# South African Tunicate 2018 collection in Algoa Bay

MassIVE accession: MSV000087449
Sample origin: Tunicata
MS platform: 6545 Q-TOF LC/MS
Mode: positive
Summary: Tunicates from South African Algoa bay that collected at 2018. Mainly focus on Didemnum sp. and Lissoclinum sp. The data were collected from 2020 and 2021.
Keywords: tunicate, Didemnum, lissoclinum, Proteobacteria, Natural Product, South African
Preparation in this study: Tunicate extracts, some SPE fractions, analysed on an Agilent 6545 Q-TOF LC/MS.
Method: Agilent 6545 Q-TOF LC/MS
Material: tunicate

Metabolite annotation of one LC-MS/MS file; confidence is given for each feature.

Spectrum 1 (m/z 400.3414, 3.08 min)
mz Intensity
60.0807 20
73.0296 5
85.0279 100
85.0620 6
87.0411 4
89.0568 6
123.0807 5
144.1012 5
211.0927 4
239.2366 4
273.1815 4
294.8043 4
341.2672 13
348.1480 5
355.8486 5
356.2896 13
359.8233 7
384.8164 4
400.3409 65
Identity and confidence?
[M+H]+ of CAR 16:0, C23H45NO4 (rule-based lipid annotation).
Peak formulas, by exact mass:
- m/z 60.0807 C3H10N+
- m/z 85.0279 C4H5O2+
- m/z 123.0807 C8H11O+
- m/z 144.1012 C7H14NO2+
- m/z 239.2366 C16H31O+
- m/z 341.2672 C20H37O4+ loss of C3H9N
- m/z 400.3409 C23H46NO4+ precursor

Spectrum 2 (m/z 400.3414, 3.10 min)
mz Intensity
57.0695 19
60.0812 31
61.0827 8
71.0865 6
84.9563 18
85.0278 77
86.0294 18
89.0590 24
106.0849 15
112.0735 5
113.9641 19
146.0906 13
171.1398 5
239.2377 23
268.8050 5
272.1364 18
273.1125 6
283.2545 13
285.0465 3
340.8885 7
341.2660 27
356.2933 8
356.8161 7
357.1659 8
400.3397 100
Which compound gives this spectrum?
acylcarnitine; CAR 16:0; C23H45NO4; [M+H]+.
Peak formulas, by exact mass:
- m/z 57.0695 C4H9+
- m/z 60.0812 C3H10N+
- m/z 71.0865 C5H11+
- m/z 85.0278 C4H5O2+
- m/z 239.2377 C16H31O+
- m/z 400.3397 C23H46NO4+ precursor

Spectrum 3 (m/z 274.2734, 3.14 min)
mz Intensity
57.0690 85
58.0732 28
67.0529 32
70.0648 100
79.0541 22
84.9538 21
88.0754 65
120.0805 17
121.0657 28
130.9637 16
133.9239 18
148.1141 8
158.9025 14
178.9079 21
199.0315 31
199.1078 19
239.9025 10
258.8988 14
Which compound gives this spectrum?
Ion C16H36NO2+, likely [M+H]+ of C16H35NO2; structure open.
Chance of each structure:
- Lauryldiethanolamine, CCCCCCCCCCCCN(CCO)CCO as [M+H]+ (0.43)
- Palmitic acid, CCCCCCCCCCCCCCCC(=O)O as [M+NH4]+ (0.12)
- something else (0.45)
Peak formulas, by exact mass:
- m/z 57.0690 C4H9+
- m/z 70.0648 C4H8N+
- m/z 79.0541 C6H7+
- m/z 88.0754 C4H10NO+

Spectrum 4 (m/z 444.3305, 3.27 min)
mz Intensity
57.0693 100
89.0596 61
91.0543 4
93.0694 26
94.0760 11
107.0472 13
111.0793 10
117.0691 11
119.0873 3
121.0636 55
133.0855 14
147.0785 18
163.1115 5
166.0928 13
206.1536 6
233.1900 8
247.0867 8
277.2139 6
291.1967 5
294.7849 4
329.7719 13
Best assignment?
Ion C24H46NO6+, likely [M+NH4]+ of C24H42O6; structure open.
Chance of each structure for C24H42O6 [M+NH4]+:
- CC(C)(C)CC(C)(C)c1ccc(OCCOCCOCCOCCOCCO)cc1 (0.48)
- something else (0.52)
Peak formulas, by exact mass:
- m/z 57.0693 C4H9+
- m/z 93.0694 C7H9+
- m/z 117.0691 C9H9+
- m/z 163.1115 C11H15O+
- m/z 206.1536 C13H20NO+
- m/z 233.1900 C16H25O+

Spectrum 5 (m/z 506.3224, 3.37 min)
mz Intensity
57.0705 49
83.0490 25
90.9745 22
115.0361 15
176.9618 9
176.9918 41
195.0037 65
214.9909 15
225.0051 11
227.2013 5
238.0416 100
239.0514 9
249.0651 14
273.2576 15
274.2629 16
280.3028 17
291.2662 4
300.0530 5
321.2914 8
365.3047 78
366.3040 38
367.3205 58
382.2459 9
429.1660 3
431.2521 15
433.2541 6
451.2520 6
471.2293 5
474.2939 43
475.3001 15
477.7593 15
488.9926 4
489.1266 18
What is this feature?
Fragments are those of a lysophosphatidylethanolamine. Mass fits LPE 20:2, C25H48NO7P, as [M+H]+. The chain is known only by its carbons and double bonds.
Peak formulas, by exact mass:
- m/z 57.0705 C4H9+
- m/z 83.0490 C5H7O+
- m/z 227.2013 C14H27O2+
- m/z 273.2576 C20H33+
- m/z 365.3047 C23H41O3+
- m/z 367.3205 C23H43O3+

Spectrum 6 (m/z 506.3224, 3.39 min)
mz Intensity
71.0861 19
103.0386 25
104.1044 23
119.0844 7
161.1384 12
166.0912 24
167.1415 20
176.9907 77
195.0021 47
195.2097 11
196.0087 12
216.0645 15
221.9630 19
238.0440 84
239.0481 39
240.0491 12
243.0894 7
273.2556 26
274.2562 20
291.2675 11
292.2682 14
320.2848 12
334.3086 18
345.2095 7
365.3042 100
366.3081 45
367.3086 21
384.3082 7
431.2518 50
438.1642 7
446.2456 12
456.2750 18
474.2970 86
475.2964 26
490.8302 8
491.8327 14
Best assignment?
LPE 20:2, C25H48NO7P, [M+H]+; lysophosphatidylethanolamine by its class-specific fragments.
Peak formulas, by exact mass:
- m/z 71.0861 C5H11+
- m/z 103.0386 C4H7O3+
- m/z 195.2097 C14H27+
- m/z 216.0645 C12H10NO3+
- m/z 291.2675 C20H35O+
- m/z 334.3086 C22H40NO+
- m/z 365.3042 C23H41O3+
- m/z 474.2970 C24H45NO6P+ loss of CH4O

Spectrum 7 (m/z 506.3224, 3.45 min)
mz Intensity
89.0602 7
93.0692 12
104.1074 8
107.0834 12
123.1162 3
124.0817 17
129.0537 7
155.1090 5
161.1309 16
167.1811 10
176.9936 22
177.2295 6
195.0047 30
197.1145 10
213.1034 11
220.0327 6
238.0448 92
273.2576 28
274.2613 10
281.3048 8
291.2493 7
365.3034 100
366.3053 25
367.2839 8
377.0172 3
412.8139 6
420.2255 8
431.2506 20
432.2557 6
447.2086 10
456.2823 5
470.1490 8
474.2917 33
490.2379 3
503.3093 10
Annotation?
[M+H]+ of LPE 20:2, C25H48NO7P (rule-based lipid annotation). Double-bond position and branching are not determined.
Peak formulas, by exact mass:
- m/z 93.0692 C7H9+
- m/z 129.0537 C6H9O3+
- m/z 195.0047 C5H8O6P+
- m/z 273.2576 C20H33+
- m/z 365.3034 C23H41O3+
- m/z 367.2839 C22H39O4+

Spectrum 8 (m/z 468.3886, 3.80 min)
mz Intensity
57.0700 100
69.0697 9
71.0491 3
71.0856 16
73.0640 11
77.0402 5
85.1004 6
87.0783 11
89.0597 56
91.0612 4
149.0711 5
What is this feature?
Ion C24H54NO7+, likely [M+NH4]+ of C24H50O7; structure open. Likely class: Organooxygen compounds.
Chance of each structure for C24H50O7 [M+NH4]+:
- Hexaethylene glycol monododecyl ether, CCCCCCCCCCCCOCCOCCOCCOCCOCCOCCO (0.54)
- something else (0.46)
Peak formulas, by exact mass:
- m/z 57.0700 C4H9+
- m/z 69.0697 C5H9+
- m/z 71.0856 C5H11+
- m/z 73.0640 C4H9O+
- m/z 85.1004 C6H13+

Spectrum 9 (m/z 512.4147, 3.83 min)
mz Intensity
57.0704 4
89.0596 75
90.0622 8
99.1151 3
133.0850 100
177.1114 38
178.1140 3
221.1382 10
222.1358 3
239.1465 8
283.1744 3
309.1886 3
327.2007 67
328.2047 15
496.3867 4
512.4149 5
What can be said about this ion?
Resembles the [M+NH4]+ spectrum of Polidocanol (CCCCCCCCCCCCOCCOCCOCCOCCOCCOCCOCCOCCOCCO, m/z 600.4681); the precursor differs by -C4H8O2. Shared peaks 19, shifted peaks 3. That gives C26H54O8 ([M+NH4]+). The link is tentative.
Peak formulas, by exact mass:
- m/z 57.0704 C4H9+
- m/z 89.0596 C4H9O2+
- m/z 133.0850 C6H13O3+
- m/z 177.1114 C8H17O4+
- m/z 221.1382 C10H21O5+
- m/z 283.1744 C12H27O7+
- m/z 327.2007 C14H31O8+
- m/z 512.4149 C26H58NO8+ precursor

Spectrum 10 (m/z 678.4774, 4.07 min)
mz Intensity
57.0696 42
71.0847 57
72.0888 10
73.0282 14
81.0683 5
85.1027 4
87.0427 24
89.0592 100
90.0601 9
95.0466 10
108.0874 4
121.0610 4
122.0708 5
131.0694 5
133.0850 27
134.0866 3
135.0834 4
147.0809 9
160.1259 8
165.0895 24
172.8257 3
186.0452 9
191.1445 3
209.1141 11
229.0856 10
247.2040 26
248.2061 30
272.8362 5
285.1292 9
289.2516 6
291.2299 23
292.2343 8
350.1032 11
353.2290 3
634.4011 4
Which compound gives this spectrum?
Ion C35H68NO11+, likely [M+NH4]+ of C35H64O11; structure open. Likely class: Phenol ethers.
Chance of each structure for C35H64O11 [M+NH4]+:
- CCCCCCCCCc1ccc(OCCOCCOCCOCCOCCOCCOCCOCCOCCOCCO)cc1 (0.44)
- CCCCCCCCCc1ccccc1OCCOCCOCCOCCOCCOCCOCCOCCOCCOCCO (0.06)
- something else (0.50)
Peak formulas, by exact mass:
- m/z 57.0696 C4H9+
- m/z 71.0847 C5H11+
- m/z 73.0282 C3H5O2+
- m/z 89.0592 C4H9O2+
- m/z 131.0694 C6H11O3+
- m/z 133.0850 C6H13O3+
- m/z 147.0809 C10H11O+
- m/z 229.0856 C14H13O3+
- m/z 289.2516 C20H33O+

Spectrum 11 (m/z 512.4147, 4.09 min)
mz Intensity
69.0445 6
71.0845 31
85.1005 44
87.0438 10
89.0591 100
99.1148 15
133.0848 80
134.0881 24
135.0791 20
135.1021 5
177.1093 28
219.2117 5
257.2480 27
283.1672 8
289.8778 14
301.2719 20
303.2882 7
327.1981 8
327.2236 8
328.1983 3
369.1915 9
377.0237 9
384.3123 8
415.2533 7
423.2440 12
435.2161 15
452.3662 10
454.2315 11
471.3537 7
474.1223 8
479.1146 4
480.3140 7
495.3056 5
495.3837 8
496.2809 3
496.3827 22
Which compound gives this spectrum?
The ion is C26H58NO8+.
Peak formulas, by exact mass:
- m/z 71.0845 C5H11+
- m/z 85.1005 C6H13+
- m/z 87.0438 C4H7O2+
- m/z 89.0591 C4H9O2+
- m/z 133.0848 C6H13O3+
- m/z 135.1021 C6H15O3+
- m/z 219.2117 C16H27+
- m/z 257.2480 C16H33O2+
- m/z 303.2882 C18H39O3+
- m/z 496.3827 C25H54NO8+ loss of CH4

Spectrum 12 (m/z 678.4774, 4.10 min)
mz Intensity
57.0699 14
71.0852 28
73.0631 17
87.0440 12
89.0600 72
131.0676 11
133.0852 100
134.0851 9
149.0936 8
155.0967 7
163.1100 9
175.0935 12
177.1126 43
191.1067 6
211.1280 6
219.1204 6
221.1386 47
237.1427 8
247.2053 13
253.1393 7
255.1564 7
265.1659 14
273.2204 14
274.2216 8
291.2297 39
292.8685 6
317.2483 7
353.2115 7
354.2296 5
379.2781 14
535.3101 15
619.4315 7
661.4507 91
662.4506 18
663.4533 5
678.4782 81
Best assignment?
Tentative composition C35H68NO11+.
Chance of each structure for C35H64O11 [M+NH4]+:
- CCCCCCCCCc1ccc(OCCOCCOCCOCCOCCOCCOCCOCCOCCOCCO)cc1 (0.43)
- something else (0.57)
Peak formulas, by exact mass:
- m/z 57.0699 C4H9+
- m/z 71.0852 C5H11+
- m/z 87.0440 C4H7O2+
- m/z 89.0600 C4H9O2+
- m/z 133.0852 C6H13O3+
- m/z 177.1126 C8H17O4+
- m/z 191.1067 C12H15O2+
- m/z 221.1386 C10H21O5+
- m/z 247.2053 C17H27O+
- m/z 265.1659 C12H25O6+
- m/z 273.2204 C19H29O+
- m/z 317.2483 C21H33O2+
- m/z 353.2115 C23H29O3+
- m/z 535.3101 C26H47O11+
- m/z 661.4507 C35H65O11+ loss of NH3
- m/z 662.4506 C34H64NO11+ loss of CH4
- m/z 678.4782 C35H68NO11+ precursor

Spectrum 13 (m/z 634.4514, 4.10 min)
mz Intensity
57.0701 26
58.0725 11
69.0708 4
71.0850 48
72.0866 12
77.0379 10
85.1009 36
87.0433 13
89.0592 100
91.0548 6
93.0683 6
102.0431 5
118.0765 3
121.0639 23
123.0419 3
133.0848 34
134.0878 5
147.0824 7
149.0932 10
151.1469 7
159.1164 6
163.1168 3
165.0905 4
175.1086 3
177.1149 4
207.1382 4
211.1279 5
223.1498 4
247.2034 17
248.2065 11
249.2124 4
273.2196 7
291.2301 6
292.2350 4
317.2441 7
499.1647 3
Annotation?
Level 3: C33H60O10 | [M+NH4]+ | Nonoxynol-9 or isomer | CCCCCCCCCc1ccc(OCCOCCOCCOCCOCCOCCOCCOCCOCCO)cc1.
Peak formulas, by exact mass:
- m/z 57.0701 C4H9+
- m/z 71.0850 C5H11+
- m/z 85.1009 C6H13+
- m/z 87.0433 C4H7O2+
- m/z 89.0592 C4H9O2+
- m/z 91.0548 C7H7+
- m/z 121.0639 C8H9O+
- m/z 165.0905 C10H13O2+
- m/z 273.2196 C19H29O+
- m/z 291.2301 C19H31O2+

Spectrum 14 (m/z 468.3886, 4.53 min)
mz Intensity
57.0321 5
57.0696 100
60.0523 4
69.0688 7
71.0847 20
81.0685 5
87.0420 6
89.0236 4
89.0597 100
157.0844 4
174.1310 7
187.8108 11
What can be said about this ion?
Ion C24H54NO7+, likely [M+NH4]+ of C24H50O7; structure open. Likely class: Organooxygen compounds.
Chance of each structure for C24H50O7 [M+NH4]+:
- Hexaethylene glycol monododecyl ether, CCCCCCCCCCCCOCCOCCOCCOCCOCCOCCO (0.54)
- something else (0.46)
Peak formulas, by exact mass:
- m/z 57.0696 C4H9+
- m/z 69.0688 C5H9+
- m/z 71.0847 C5H11+
- m/z 89.0236 C3H5O3+

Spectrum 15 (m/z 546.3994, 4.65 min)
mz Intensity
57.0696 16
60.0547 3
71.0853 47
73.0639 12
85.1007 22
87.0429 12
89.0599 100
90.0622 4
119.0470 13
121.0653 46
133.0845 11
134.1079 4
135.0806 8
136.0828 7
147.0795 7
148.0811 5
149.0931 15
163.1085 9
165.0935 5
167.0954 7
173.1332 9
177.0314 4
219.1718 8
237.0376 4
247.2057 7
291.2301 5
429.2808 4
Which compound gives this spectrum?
Ion C29H56NO8+, likely [M+NH4]+ of C29H52O8; structure open.
Chance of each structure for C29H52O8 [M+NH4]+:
- CCCCCCCCCc1ccc(OCCOCCOCCOCCOCCOCCOCCO)cc1 (0.49)
- CCCCCCC(C)(C)c1ccc(OCCOCCOCCOCCOCCOCCOCCO)cc1 (0.06)
- CCC(C)CCC(CC)c1ccc(OCCOCCOCCOCCOCCOCCOCCO)cc1 (0.05)
- CC(C)CCCCCCc1ccc(OCCOCCOCCOCCOCCOCCOCCO)cc1 (0.03)
- something else (0.37)
Peak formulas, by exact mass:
- m/z 57.0696 C4H9+
- m/z 71.0853 C5H11+
- m/z 73.0639 C4H9O+
- m/z 85.1007 C6H13+
- m/z 121.0653 C8H9O+
- m/z 135.0806 C9H11O+
- m/z 147.0795 C10H11O+
- m/z 173.1332 C13H17+
- m/z 247.2057 C17H27O+
- m/z 291.2301 C19H31O2+

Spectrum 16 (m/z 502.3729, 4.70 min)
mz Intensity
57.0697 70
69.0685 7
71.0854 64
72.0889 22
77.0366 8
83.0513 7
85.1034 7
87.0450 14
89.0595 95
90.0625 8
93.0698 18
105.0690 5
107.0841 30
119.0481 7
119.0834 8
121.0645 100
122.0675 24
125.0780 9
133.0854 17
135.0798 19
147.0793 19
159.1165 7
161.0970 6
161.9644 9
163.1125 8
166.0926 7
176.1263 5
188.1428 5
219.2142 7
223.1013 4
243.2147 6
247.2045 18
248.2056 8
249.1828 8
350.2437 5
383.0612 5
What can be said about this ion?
The ion is C27H52NO7+.
Chance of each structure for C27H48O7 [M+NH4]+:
- CCCCCCCCCc1ccc(OCCOCCOCCOCCOCCOCCO)cc1 (0.38)
- CCCCCCCCCc1ccccc1OCCOCCOCCOCCOCCOCCO (0.23)
- CCCCCCC(C)(C)c1ccc(OCCOCCOCCOCCOCCOCCO)cc1 (0.04)
- something else (0.35)
Peak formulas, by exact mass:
- m/z 57.0697 C4H9+
- m/z 71.0854 C5H11+
- m/z 87.0450 C4H7O2+
- m/z 93.0698 C7H9+
- m/z 105.0690 C8H9+
- m/z 119.0481 C8H7O+
- m/z 121.0645 C8H9O+
- m/z 135.0798 C9H11O+
- m/z 159.1165 C12H15+
- m/z 163.1125 C11H15O+
- m/z 188.1428 C13H18N+
- m/z 247.2045 C17H27O+

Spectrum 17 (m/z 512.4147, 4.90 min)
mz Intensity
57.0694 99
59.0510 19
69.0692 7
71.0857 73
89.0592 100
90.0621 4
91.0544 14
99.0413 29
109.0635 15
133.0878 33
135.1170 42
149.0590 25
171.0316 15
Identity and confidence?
The ion is C26H58NO8+. Likely class: Organooxygen compounds.
Peak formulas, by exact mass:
- m/z 57.0694 C4H9+
- m/z 69.0692 C5H9+
- m/z 71.0857 C5H11+
- m/z 89.0592 C4H9O2+
- m/z 91.0544 C7H7+
- m/z 135.1170 C10H15+
- m/z 149.0590 C9H9O2+

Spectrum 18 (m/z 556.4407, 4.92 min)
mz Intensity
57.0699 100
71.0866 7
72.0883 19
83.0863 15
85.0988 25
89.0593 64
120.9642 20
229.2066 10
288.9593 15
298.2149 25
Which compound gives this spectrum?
The ion is C28H62NO9+. Likely class: Organooxygen compounds.
Peak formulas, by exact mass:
- m/z 57.0699 C4H9+
- m/z 83.0863 C6H11+
- m/z 89.0593 C4H9O2+
- m/z 298.2149 C20H28NO+
